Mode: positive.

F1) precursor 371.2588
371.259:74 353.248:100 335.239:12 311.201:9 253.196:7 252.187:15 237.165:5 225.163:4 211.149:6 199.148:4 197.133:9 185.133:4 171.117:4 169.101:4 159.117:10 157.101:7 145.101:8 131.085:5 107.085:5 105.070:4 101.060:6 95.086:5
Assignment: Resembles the [M+H-2H2O]+ spectrum of cholic acid (CC(CCC(=O)O)C1CCC2C3C(O)CC4CC(O)CCC4(C)C3CC(O)C12C, m/z 373.2737); the precursor differs by -H2. That gives C24H35O3+. The formula is firmer than the structure. tR 4.1 min.
Peak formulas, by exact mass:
371.259 = C24H35O3+ (precursor)
353.248 = C24H33O2+
253.196 = C19H25+
252.187 = C19H24+•
237.165 = C18H21+
225.163 = C17H21+
211.149 = C16H19+
199.148 = C15H19+
197.133 = C15H17+
185.133 = C14H17+
171.117 = C13H15+
169.101 = C13H13+
159.117 = C12H15+
157.101 = C12H13+
145.101 = C11H13+
131.085 = C10H11+
107.085 = C8H11+
105.070 = C8H9+
101.060 = C5H9O2+
95.086 = C7H11+

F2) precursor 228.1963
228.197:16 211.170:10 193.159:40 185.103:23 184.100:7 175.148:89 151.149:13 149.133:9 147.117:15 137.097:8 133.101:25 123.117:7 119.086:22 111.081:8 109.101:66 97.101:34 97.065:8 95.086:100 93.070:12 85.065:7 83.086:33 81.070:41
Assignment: Ion formula C13H26NO2+; adduct and structure open. Class: Fatty Acyls. tR 4.1 min.
Peak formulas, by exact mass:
228.197 = C13H26NO2+ (precursor)
211.170 = C13H23O2+
193.159 = C13H21O+
175.148 = C13H19+
151.149 = C11H19+
149.133 = C11H17+
147.117 = C11H15+
133.101 = C10H13+
123.117 = C9H15+
119.086 = C9H11+
111.081 = C7H11O+
109.101 = C8H13+
97.101 = C7H13+
97.065 = C6H9O+
95.086 = C7H11+
93.070 = C7H9+
85.065 = C5H9O+
83.086 = C6H11+
81.070 = C6H9+

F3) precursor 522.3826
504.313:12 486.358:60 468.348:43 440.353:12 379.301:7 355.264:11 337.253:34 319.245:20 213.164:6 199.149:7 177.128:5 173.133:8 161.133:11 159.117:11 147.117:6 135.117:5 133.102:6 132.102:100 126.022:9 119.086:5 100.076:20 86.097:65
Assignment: Ion C30H52NO6+, likely [M+H]+ of C30H51NO6; structure open. Class: Steroids and steroid derivatives. tR 4.2 min.
Peak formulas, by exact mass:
486.358 = C30H48NO4+
468.348 = C30H46NO3+
440.353 = C29H46NO2+
379.301 = C27H39O+
213.164 = C16H21+
199.149 = C15H19+
177.128 = C12H17O+
173.133 = C13H17+
161.133 = C12H17+
159.117 = C12H15+
147.117 = C11H15+
135.117 = C10H15+
133.102 = C10H13+
132.102 = C6H14NO2+
119.086 = C9H11+
100.076 = C5H10NO+
86.097 = C5H12N+
Candidates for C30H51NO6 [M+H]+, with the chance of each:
CC(C)CC(NC(=O)CCC(C)C1CCC2C3C(O)C(O)C4CC(O)CCC4(C)C3CCC12C)C(=O)O (in silico) (0.20)
Ile/Leu-gMCA, CCC(C)C(NC(=O)CCC(C)C1CCC2C3C(O)C(O)C4CC(O)CCC4(C)C3CCC12C)C(=O)O (in silico) (0.03)
something else (0.77)

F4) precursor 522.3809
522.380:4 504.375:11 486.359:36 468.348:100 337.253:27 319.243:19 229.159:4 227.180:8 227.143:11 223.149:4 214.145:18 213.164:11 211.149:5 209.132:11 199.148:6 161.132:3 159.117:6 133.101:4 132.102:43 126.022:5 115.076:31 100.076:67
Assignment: Ion C30H52NO6+, likely [M+H]+ of C30H51NO6; structure open. Class: Steroids and steroid derivatives. tR 4.6 min.
Peak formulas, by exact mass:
522.380 = C30H52NO6+ (precursor)
486.359 = C30H48NO4+
468.348 = C30H46NO3+
229.159 = C16H21O+
227.180 = C17H23+
227.143 = C16H19O+
214.145 = C11H20NO3+
213.164 = C16H21+
211.149 = C16H19+
199.148 = C15H19+
159.117 = C12H15+
132.102 = C6H14NO2+
115.076 = C6H11O2+
100.076 = C5H10NO+
Candidates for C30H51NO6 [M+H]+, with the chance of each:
COC(=O)CCCCNC(=O)CCC(C)C1CCC2C3C(O)CC4CC(O)CCC4(C)C3CC(O)C12C (in silico) (0.05)
COC(=O)C(NC(=O)CCC(C)C1CCC2C3C(O)CC4CC(O)CCC4(C)C3CC(O)C12C)C(C)C (0.05)
CCOC(=O)CCCNC(=O)CCC(C)C1CCC2C3C(O)CC4CC(O)CCC4(C)C3CC(O)C12C (0.03)
something else (0.87)

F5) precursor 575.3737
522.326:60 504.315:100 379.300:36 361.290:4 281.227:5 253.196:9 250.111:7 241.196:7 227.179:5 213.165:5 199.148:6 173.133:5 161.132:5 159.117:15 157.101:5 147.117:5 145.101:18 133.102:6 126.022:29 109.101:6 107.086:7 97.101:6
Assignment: Level 3: related to the [M+NH4]+ ion of trihydroxycholestanoic acid, CC(CCCC(C)C1CCC2C3C(O)CC4CC(O)CCC4(C)C3CC(O)C12C)C(=O)O, with +C2H5NO2S (+107.0041 Da). Formula C29H51NO7S, [M+NH4]+. Probably taurine added as an amide; the site is not known. The formula is firmer than the structure. tR 4.2 min.
Peak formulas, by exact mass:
522.326 = C29H48NO5S+
504.315 = C29H46NO4S+
253.196 = C19H25+
241.196 = C18H25+
227.179 = C17H23+
213.165 = C16H21+
199.148 = C15H19+
173.133 = C13H17+
161.132 = C12H17+
159.117 = C12H15+
157.101 = C12H13+
147.117 = C11H15+
145.101 = C11H13+
133.102 = C10H13+
109.101 = C8H13+
107.086 = C8H11+
97.101 = C7H13+

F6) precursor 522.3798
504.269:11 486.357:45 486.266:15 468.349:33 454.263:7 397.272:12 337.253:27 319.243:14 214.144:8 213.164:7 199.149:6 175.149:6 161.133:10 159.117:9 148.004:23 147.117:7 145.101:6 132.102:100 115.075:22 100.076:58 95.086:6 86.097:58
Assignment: Ion C30H52NO6+, likely [M+H]+ of C30H51NO6; structure open. Class: Steroids and steroid derivatives. tR 4.1 min.
Peak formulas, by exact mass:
486.357 = C30H48NO4+
468.349 = C30H46NO3+
214.144 = C11H20NO3+
213.164 = C16H21+
199.149 = C15H19+
175.149 = C13H19+
161.133 = C12H17+
159.117 = C12H15+
147.117 = C11H15+
145.101 = C11H13+
132.102 = C6H14NO2+
115.075 = C6H11O2+
100.076 = C5H10NO+
95.086 = C7H11+
86.097 = C5H12N+
Candidates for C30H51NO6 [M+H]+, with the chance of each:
CC(C)CC(NC(=O)CCC(C)C1CCC2C3C(O)C(O)C4CC(O)CCC4(C)C3CCC12C)C(=O)O (in silico) (0.20)
Ile/Leu-gMCA, CCC(C)C(NC(=O)CCC(C)C1CCC2C3C(O)C(O)C4CC(O)CCC4(C)C3CCC12C)C(=O)O (in silico) (0.03)
something else (0.77)

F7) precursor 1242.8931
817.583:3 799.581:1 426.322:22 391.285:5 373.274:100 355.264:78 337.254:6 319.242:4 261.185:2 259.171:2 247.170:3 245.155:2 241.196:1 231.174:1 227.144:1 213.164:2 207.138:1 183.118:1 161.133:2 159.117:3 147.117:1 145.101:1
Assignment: No annotation. tR 4.4 min.

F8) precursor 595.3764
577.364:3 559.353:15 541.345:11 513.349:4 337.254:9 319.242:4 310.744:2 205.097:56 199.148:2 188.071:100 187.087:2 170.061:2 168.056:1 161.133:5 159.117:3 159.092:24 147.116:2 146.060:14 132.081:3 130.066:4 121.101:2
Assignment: Ion C35H51N2O6+, likely [M+H]+ of C35H50N2O6; structure open. Class: Steroids and steroid derivatives. tR 4.2 min.
Peak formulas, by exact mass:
559.353 = C35H47N2O4+
541.345 = C35H45N2O3+
513.349 = C34H45N2O2+
337.254 = C24H33O+
319.242 = C24H31+
205.097 = C11H13N2O2+
188.071 = C11H10NO2+
161.133 = C12H17+
159.092 = C10H11N2+
146.060 = C9H8NO+
130.066 = C9H8N+

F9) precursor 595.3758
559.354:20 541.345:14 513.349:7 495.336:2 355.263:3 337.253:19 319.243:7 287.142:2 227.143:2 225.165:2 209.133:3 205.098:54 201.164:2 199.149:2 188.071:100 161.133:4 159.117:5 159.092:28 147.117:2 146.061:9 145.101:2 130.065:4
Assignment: Ion C35H51N2O6+, likely [M+H]+ of C35H50N2O6; structure open. tR 4.3 min.
Peak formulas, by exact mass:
559.354 = C35H47N2O4+
541.345 = C35H45N2O3+
513.349 = C34H45N2O2+
337.253 = C24H33O+
319.243 = C24H31+
205.098 = C11H13N2O2+
188.071 = C11H10NO2+
161.133 = C12H17+
159.117 = C12H15+
159.092 = C10H11N2+
146.061 = C9H8NO+

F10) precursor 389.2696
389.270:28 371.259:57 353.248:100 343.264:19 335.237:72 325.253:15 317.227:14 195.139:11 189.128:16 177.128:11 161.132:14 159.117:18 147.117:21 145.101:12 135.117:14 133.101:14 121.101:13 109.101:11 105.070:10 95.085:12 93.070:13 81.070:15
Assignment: Ion formula C24H37O4+; adduct and structure open. Class: Steroids and steroid derivatives. tR 4.3 min.
Peak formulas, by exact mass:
389.270 = C24H37O4+ (precursor)
371.259 = C24H35O3+
353.248 = C24H33O2+
343.264 = C23H35O2+
335.237 = C24H31O+
325.253 = C23H33O+
317.227 = C24H29+
195.139 = C12H19O2+
189.128 = C13H17O+
177.128 = C12H17O+
161.132 = C12H17+
159.117 = C12H15+
147.117 = C11H15+
145.101 = C11H13+
135.117 = C10H15+
133.101 = C10H13+
121.101 = C9H13+
109.101 = C8H13+
105.070 = C8H9+
95.085 = C7H11+
93.070 = C7H9+
81.070 = C6H9+

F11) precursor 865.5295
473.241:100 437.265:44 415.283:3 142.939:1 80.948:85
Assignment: No annotation. tR 5.5 min.

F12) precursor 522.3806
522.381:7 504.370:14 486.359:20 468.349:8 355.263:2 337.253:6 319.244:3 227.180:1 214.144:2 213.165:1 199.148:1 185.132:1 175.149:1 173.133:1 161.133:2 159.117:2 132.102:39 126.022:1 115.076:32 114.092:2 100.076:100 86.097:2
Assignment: Ion C30H52NO6+, likely [M+H]+ of C30H51NO6; structure open. Class: Steroids and steroid derivatives. tR 4.3 min.
Peak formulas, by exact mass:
522.381 = C30H52NO6+ (precursor)
504.370 = C30H50NO5+
486.359 = C30H48NO4+
468.349 = C30H46NO3+
132.102 = C6H14NO2+
115.076 = C6H11O2+
100.076 = C5H10NO+
Candidates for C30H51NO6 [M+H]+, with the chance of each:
COC(=O)CCCCNC(=O)CCC(C)C1CCC2C3C(O)CC4CC(O)CCC4(C)C3CC(O)C12C (in silico) (0.05)
COC(=O)C(NC(=O)CCC(C)C1CCC2C3C(O)CC4CC(O)CCC4(C)C3CC(O)C12C)C(C)C (0.05)
CCOC(=O)CCCNC(=O)CCC(C)C1CCC2C3C(O)CC4CC(O)CCC4(C)C3CC(O)C12C (0.03)
something else (0.87)

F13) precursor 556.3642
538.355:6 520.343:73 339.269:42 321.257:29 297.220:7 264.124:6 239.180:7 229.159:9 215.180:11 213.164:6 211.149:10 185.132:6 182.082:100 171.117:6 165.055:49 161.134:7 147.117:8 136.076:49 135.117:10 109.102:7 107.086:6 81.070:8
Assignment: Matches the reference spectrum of Tyr-DCA. Formula C33H49NO6, ion [M+H]+, structure C1C2C(CCC3CC(O)CCC32C)C2CCC(C(C)CCC(=O)NC(Cc3ccc(O)cc3)C(=O)O)C2(C)C1O. Could also be Tyr-CDCA (CC(CCC(=O)NC(Cc1ccc(O)cc1)C(=O)O)C1CCC2C3C(O)CC4CC(O)CCC4(C)C3CCC12C). tR 4.9 min.
Peak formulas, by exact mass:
538.355 = C33H48NO5+
520.343 = C33H46NO4+
339.269 = C24H35O+
321.257 = C24H33+
264.124 = C14H18NO4+
239.180 = C18H23+
229.159 = C16H21O+
215.180 = C16H23+
213.164 = C16H21+
211.149 = C16H19+
185.132 = C14H17+
182.082 = C9H12NO3+
165.055 = C9H9O3+
147.117 = C11H15+
136.076 = C8H10NO+
135.117 = C10H15+
109.102 = C8H13+
107.086 = C8H11+
81.070 = C6H9+

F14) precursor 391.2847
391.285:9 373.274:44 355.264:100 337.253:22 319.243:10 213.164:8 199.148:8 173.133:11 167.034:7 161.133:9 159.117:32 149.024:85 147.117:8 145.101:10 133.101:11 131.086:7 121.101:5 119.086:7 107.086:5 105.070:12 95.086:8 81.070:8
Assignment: Ion formula C24H39O4+; adduct and structure open. tR 4.1 min.
Peak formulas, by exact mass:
391.285 = C24H39O4+ (precursor)
373.274 = C24H37O3+
355.264 = C24H35O2+
337.253 = C24H33O+
319.243 = C24H31+
213.164 = C16H21+
199.148 = C15H19+
173.133 = C13H17+
167.034 = C8H7O4+
161.133 = C12H17+
159.117 = C12H15+
149.024 = C8H5O3+
147.117 = C11H15+
145.101 = C11H13+
133.101 = C10H13+
131.086 = C10H11+
121.101 = C9H13+
119.086 = C9H11+
107.086 = C8H11+
105.070 = C8H9+
95.086 = C7H11+
81.070 = C6H9+

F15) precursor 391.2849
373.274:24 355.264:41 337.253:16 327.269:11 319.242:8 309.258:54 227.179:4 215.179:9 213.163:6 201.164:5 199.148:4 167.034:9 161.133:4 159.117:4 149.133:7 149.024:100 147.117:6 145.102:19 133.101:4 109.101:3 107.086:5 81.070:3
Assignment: 12-Ketolithocholic acid, C24H38O4, [M+H]+, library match (level 2). SMILES CC(CCC(=O)O)C1CCC2C3CCC4CC(O)CCC4(C)C3CC(=O)C12C. Compound class: Lipids and lipid-like molecules > Steroids and steroid derivatives. tR 5.1 min.
Peak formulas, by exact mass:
373.274 = C24H37O3+
355.264 = C24H35O2+
337.253 = C24H33O+
327.269 = C23H35O+
319.242 = C24H31+
309.258 = C23H33+
227.179 = C17H23+
215.179 = C16H23+
213.163 = C16H21+
201.164 = C15H21+
199.148 = C15H19+
167.034 = C8H7O4+
161.133 = C12H17+
159.117 = C12H15+
149.133 = C11H17+
149.024 = C8H5O3+
147.117 = C11H15+
145.102 = C11H13+
133.101 = C10H13+
109.101 = C8H13+
107.086 = C8H11+
81.070 = C6H9+

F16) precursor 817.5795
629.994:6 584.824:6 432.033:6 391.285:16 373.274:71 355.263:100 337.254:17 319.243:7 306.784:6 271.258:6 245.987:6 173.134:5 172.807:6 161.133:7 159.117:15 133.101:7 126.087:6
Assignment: Ion formula probably C48H81O10+. Class: Steroids and steroid derivatives. tR 4.1 min.
Peak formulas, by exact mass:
391.285 = C24H39O4+
373.274 = C24H37O3+
355.263 = C24H35O2+
337.254 = C24H33O+
319.243 = C24H31+
161.133 = C12H17+
159.117 = C12H15+
133.101 = C10H13+
Candidates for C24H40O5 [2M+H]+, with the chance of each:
Muricholic acid, CC(CCC(=O)O)C1CCC2C3C(O)C(O)C4CC(O)CCC4(C)C3CCC12C (0.30)
3beta,5alpha,6beta-Trihydroxycholan-24-oic Acid, CC(CCC(=O)O)C1CCC2C3CC(O)C4(O)CC(O)CCC4(C)C3CCC12C (0.05)
CC(CCC(=O)O)C1CCC2C3C(CCC12C)C1(C)CCC(O)CC1CC3(O)O (0.04)
something else (0.61)

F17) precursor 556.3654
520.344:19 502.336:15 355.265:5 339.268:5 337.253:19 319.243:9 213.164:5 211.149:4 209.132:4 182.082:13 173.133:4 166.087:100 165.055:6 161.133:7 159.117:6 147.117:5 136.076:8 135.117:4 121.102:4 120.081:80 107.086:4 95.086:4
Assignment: Phe-CA, CC(CCC(=O)NC(Cc1ccccc1)C(=O)O)C1CCC2C3C(O)CC4CC(O)CCC4(C)C3CC(O)C12C or a close isomer (C33H49NO6, [M+H]+). tR 4.2 min.
Peak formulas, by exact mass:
520.344 = C33H46NO4+
355.265 = C24H35O2+
339.268 = C24H35O+
337.253 = C24H33O+
319.243 = C24H31+
213.164 = C16H21+
211.149 = C16H19+
182.082 = C9H12NO3+
173.133 = C13H17+
166.087 = C9H12NO2+
165.055 = C9H9O3+
161.133 = C12H17+
159.117 = C12H15+
147.117 = C11H15+
136.076 = C8H10NO+
121.102 = C9H13+
120.081 = C8H10N+
107.086 = C8H11+

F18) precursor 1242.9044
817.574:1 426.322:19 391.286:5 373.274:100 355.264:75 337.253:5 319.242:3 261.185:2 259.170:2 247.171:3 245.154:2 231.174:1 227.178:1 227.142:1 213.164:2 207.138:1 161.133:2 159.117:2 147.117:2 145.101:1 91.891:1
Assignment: Not annotated. tR 4.4 min.

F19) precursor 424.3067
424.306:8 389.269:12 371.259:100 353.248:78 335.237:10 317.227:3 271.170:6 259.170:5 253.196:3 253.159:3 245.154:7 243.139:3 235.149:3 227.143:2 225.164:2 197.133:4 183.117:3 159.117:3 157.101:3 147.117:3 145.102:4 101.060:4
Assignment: Ion formula C24H42NO5+; adduct and structure open. Class: Steroids and steroid derivatives. tR 4.2 min.
Peak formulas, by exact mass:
424.306 = C24H42NO5+ (precursor)
389.269 = C24H37O4+
371.259 = C24H35O3+
353.248 = C24H33O2+
335.237 = C24H31O+
197.133 = C15H17+

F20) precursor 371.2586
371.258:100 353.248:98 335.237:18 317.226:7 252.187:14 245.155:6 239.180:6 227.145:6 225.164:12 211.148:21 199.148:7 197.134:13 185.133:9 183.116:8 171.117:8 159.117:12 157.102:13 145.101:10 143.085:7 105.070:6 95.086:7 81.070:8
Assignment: Ion formula C24H35O3+; adduct and structure open. Class: Steroids and steroid derivatives. May be an in-source fragment. tR 4.2 min.
Peak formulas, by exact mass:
371.258 = C24H35O3+ (precursor)
353.248 = C24H33O2+
335.237 = C24H31O+
317.226 = C24H29+
252.187 = C19H24+•
245.155 = C16H21O2+
239.180 = C18H23+
225.164 = C17H21+
211.148 = C16H19+
199.148 = C15H19+
185.133 = C14H17+
183.116 = C14H15+
171.117 = C13H15+
159.117 = C12H15+
157.102 = C12H13+
145.101 = C11H13+
143.085 = C11H11+
105.070 = C8H9+
95.086 = C7H11+
81.070 = C6H9+

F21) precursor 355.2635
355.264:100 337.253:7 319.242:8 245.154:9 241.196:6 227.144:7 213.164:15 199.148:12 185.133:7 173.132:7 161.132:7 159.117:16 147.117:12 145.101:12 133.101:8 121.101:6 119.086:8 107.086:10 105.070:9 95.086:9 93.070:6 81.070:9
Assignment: Ion formula C24H35O2+; adduct and structure open. Class: Steroids and steroid derivatives. tR 4.3 min.
Peak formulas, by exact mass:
355.264 = C24H35O2+ (precursor)
337.253 = C24H33O+
319.242 = C24H31+
245.154 = C16H21O2+
241.196 = C18H25+
227.144 = C16H19O+
213.164 = C16H21+
199.148 = C15H19+
185.133 = C14H17+
173.132 = C13H17+
161.132 = C12H17+
159.117 = C12H15+
147.117 = C11H15+
145.101 = C11H13+
133.101 = C10H13+
121.101 = C9H13+
119.086 = C9H11+
107.086 = C8H11+
105.070 = C8H9+
95.086 = C7H11+
93.070 = C7H9+
81.070 = C6H9+

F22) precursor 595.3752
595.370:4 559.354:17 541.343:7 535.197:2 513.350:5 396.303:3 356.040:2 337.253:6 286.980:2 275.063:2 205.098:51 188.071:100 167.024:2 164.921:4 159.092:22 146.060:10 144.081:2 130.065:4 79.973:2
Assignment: Ion C35H51N2O6+, likely [M+H]+ of C35H50N2O6; structure open. tR 4.4 min.
Peak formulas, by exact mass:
595.370 = C35H51N2O6+ (precursor)
559.354 = C35H47N2O4+
541.343 = C35H45N2O3+
513.350 = C34H45N2O2+
337.253 = C24H33O+
205.098 = C11H13N2O2+
188.071 = C11H10NO2+
159.092 = C10H11N2+
146.060 = C9H8NO+
130.065 = C9H8N+

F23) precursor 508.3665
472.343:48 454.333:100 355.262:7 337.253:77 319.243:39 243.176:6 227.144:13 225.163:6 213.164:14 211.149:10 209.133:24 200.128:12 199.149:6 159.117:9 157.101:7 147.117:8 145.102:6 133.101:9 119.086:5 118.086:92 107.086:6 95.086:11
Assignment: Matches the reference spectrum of Val-CA. Formula C29H49NO6, ion [M+H]+, structure CC(C)C(NC(=O)CCC(C)C1CCC2C3C(O)CC4CC(O)CCC4(C)C3CC(O)C12C)C(=O)O. The spectrum does not separate it from Val-gMCA (CC(C)C(NC(=O)CCC(C)C1CCC2C3C(O)C(O)C4CC(O)CCC4(C)C3CCC12C)C(=O)O). tR 4.5 min.
Peak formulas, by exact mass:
472.343 = C29H46NO4+
454.333 = C29H44NO3+
227.144 = C16H19O+
225.163 = C17H21+
213.164 = C16H21+
211.149 = C16H19+
209.133 = C16H17+
200.128 = C10H18NO3+
199.149 = C15H19+
159.117 = C12H15+
157.101 = C12H13+
147.117 = C11H15+
145.102 = C11H13+
133.101 = C10H13+
119.086 = C9H11+
118.086 = C5H12NO2+
107.086 = C8H11+
95.086 = C7H11+

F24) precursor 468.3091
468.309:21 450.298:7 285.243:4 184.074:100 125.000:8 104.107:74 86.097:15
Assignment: Lipid: LPC 14:0 (C22H46NO7P, [M+H]+). tR 5.1 min.
Peak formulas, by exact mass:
468.309 = C22H47NO7P+ (precursor)
450.298 = C22H45NO6P+
184.074 = C5H15NO4P+
125.000 = C2H6O4P+
104.107 = C5H14NO+
86.097 = C5H12N+

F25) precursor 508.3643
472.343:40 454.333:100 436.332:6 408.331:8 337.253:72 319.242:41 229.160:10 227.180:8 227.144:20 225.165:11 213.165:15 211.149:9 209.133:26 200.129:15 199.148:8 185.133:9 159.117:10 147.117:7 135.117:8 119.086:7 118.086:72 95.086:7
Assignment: Putatively Val-CA (C29H49NO6, [M+H]+): CC(C)C(NC(=O)CCC(C)C1CCC2C3C(O)CC4CC(O)CCC4(C)C3CC(O)C12C)C(=O)O. tR 4.5 min.
Peak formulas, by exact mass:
472.343 = C29H46NO4+
454.333 = C29H44NO3+
408.331 = C21H46NO6+
229.160 = C16H21O+
227.180 = C17H23+
227.144 = C16H19O+
225.165 = C17H21+
213.165 = C16H21+
211.149 = C16H19+
209.133 = C16H17+
200.129 = C10H18NO3+ (*C(C)CCC(=O)NC(C(=O)O)C(C)C)
199.148 = C15H19+
185.133 = C14H17+
159.117 = C12H15+
147.117 = C11H15+
135.117 = C10H15+
119.086 = C9H11+
118.086 = C5H12NO2+ (*NC(C(=O)O)C(C)C)
95.086 = C7H11+

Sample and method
Source: Mus musculus
Acquired on: Q Exactive
Sample metadata: material: feces
Title: IHCair BSH mouse fecal QE
Repository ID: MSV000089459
